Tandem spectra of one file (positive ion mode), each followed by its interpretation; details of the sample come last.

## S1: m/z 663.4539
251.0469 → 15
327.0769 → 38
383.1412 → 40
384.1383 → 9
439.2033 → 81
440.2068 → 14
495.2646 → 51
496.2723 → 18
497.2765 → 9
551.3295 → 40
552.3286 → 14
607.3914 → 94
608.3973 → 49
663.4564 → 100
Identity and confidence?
C42H63O4P, seen as [M+H]+. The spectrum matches Tris(2,4-di-tert-butylphenyl)phosphate, CC(C)(C)c1ccc(OP(=O)(Oc2ccc(C(C)(C)C)cc2C(C)(C)C)Oc2ccc(C(C)(C)C)cc2C(C)(C)C)c(C(C)(C)C)c1 (MSI level 2). Class: Organic acids and derivatives / Organic phosphoric acids and derivatives. RT 8.7 min.

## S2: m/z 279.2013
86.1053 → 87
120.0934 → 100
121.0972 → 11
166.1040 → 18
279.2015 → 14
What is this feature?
Not annotated. RT 2.4 min.

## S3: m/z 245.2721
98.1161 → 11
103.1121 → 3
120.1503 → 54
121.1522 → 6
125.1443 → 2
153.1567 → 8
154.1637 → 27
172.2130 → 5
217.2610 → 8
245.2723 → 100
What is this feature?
No confident match or formula. RT 2.6 min.

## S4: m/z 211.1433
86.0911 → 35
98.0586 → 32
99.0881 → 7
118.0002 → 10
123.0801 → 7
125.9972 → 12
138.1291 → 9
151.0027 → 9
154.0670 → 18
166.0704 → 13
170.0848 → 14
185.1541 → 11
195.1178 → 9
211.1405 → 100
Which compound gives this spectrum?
Not annotated. RT 5.9 min.

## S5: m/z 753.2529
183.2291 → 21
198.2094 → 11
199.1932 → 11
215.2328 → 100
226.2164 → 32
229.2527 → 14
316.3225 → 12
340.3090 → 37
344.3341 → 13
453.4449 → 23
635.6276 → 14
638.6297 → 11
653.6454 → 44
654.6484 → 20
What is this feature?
Unknown. RT 2.7 min.

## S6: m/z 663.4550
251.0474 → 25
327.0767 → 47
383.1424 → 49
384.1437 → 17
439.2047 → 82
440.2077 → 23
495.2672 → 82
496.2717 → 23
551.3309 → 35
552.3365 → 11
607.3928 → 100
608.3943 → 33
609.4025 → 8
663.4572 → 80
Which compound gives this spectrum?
[M+H]+, C42H63O4P, C(C)(C)(C)c1cc(C(C)(C)C)ccc1OP(=O)(Oc1ccc(C(C)(C)C)cc1C(C)(C)C)Oc1ccc(C(C)(C)C)cc1C(C)(C)C, Tris(2,4-di-tert-butylphenyl)phosphate [level 2]. (Organic acids and derivatives / Organic phosphoric acids and derivatives). RT 8.7 min.

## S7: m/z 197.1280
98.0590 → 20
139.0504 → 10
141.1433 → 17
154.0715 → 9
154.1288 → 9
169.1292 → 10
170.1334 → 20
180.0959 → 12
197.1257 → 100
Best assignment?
No annotation. RT 8.5 min.

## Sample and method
Acquired on: maXis
Run type: blank
Method: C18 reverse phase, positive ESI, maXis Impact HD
Study: HMP cultures full set
Tags: bacteria, cultures, gut
Repository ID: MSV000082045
